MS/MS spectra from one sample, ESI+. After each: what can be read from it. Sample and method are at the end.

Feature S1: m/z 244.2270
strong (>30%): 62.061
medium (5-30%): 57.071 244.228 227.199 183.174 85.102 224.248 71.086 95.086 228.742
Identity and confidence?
N-lauroylethanolamine, CCCCCCCCCCCC(=O)NCCO or a close isomer (C14H29NO2, [M+H]+). Class: Organonitrogen compounds. It comes off at 28.8 min.
Peaks: 57.071 C4H9+ loss of C10H21NO2; 62.061 C2H8NO+ loss of C12H22O; 71.086 C5H11+ loss of C9H19NO2; 85.102 C6H13+ loss of C8H17NO2; 95.086 C7H11+ loss of C7H19NO2; 183.174 C12H23O+ loss of C2H7NO; 244.228 precursor
Chance of each structure for C14H29NO2 [M+H]+: 0.91 N-lauroylethanolamine, CCCCCCCCCCCC(=O)NCCO; 0.09 none of these

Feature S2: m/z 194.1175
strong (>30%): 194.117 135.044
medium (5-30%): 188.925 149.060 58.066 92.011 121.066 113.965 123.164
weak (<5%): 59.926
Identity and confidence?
Ion formula C11H16NO2+; adduct and structure open. It comes off at 28.4 min.
Peaks: 58.066 C3H8N+ loss of C8H8O2; 121.066 C8H9O+ loss of C3H7NO; 135.044 C8H7O2+ loss of C3H9N; 149.060 C9H9O2+ loss of C2H7N; 194.117 precursor
Chance of each structure for C11H15NO2 [M+H]+: 0.40 3,4-Methylenedioxy-N-methylamphetamine (MDMA), CNC(C)Cc1ccc2c(c1)OCO2; 0.07 1,3-Benzodioxolylbutanamine, CCC(N)Cc1ccc2c(c1)OCO2; 0.06 Lobivine, CN(C)CCc1ccc2c(c1)OCO2; 0.04 3,4-Methylenedioxyphentermine, CC(C)(N)Cc1ccc2c(c1)OCO2; 0.43 none of these

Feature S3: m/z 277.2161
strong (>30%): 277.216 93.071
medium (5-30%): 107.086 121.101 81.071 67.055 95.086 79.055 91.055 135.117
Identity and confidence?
Ion formula C18H29O2+; adduct and structure open. Class: Fatty Acyls. It comes off at 28.3 min.
Peaks: 67.055 C5H7+; 79.055 C6H7+ loss of C12H22O2; 81.071 C6H9+ loss of C12H20O2; 91.055 C7H7+ loss of C11H22O2; 93.071 C7H9+ loss of C11H20O2; 95.086 C7H11+ loss of C11H18O2; 107.086 C8H11+ loss of C10H18O2; 121.101 C9H13+ loss of C9H16O2; 135.117 C10H15+ loss of C8H14O2; 277.216 precursor

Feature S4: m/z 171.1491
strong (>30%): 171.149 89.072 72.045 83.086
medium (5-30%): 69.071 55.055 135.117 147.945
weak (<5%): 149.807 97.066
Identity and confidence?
Likely formula C9H18N2O ([M+H]+, ion C9H19N2O+). It comes off at 29.0 min.
Peaks: 55.055 C4H7+ loss of C5H12N2O; 69.071 C5H9+ loss of C4H10N2O; 72.045 C3H6NO+ loss of C6H13N; 83.086 C6H11+ loss of C3H8N2O; 89.072 C3H9N2O+ loss of C6H10; 97.066 C6H9O+ loss of C3H10N2; 171.149 precursor
Chance of each structure for C9H18N2O [M+H]+: 0.49 3-Cyclohexyl-1,1-dimethylurea, CN(C)C(=O)NC1CCCCC1; 0.51 none of these

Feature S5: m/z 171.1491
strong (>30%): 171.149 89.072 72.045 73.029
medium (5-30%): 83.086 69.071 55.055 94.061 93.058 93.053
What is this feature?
Likely formula C9H18N2O ([M+H]+, ion C9H19N2O+). It comes off at 28.7 min.
Peaks: 55.055 C4H7+ loss of C5H12N2O; 69.071 C5H9+ loss of C4H10N2O; 72.045 C3H6NO+ loss of C6H13N; 83.086 C6H11+ loss of C3H8N2O; 89.072 C3H9N2O+ loss of C6H10; 93.058 C6H7N+•; 171.149 precursor

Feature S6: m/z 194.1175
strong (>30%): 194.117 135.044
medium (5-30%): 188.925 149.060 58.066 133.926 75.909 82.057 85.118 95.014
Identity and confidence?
Ion formula C11H16NO2+; adduct and structure open. It comes off at 28.5 min.
Peaks: 58.066 C3H8N+ loss of C8H8O2; 95.014 C5H3O2+ loss of C6H13N; 135.044 C8H7O2+ loss of C3H9N; 149.060 C9H9O2+ loss of C2H7N; 194.117 precursor
Chance of each structure for C11H15NO2 [M+H]+: 0.41 3,4-Methylenedioxy-N-methylamphetamine (MDMA), CNC(C)Cc1ccc2c(c1)OCO2; 0.07 1,3-Benzodioxolylbutanamine, CCC(N)Cc1ccc2c(c1)OCO2; 0.06 Lobivine, CN(C)CCc1ccc2c(c1)OCO2; 0.04 3,4-Methylenedioxyphentermine, CC(C)(N)Cc1ccc2c(c1)OCO2; 0.42 none of these

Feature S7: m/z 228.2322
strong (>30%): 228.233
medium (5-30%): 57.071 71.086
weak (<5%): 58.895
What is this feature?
Ion formula C14H30NO+; adduct and structure open. It comes off at 29.0 min.
Peaks: 57.071 C4H9+ loss of C10H21NO; 71.086 C5H11+ loss of C9H19NO; 228.233 precursor

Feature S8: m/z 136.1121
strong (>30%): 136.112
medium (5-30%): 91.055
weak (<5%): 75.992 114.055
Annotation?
Ion formula C9H14N+; adduct and structure open. It comes off at 28.6 min.
Peaks: 91.055 C7H7+ loss of C2H7N; 136.112 precursor

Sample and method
Mass spectrometer: Q Exactive
Study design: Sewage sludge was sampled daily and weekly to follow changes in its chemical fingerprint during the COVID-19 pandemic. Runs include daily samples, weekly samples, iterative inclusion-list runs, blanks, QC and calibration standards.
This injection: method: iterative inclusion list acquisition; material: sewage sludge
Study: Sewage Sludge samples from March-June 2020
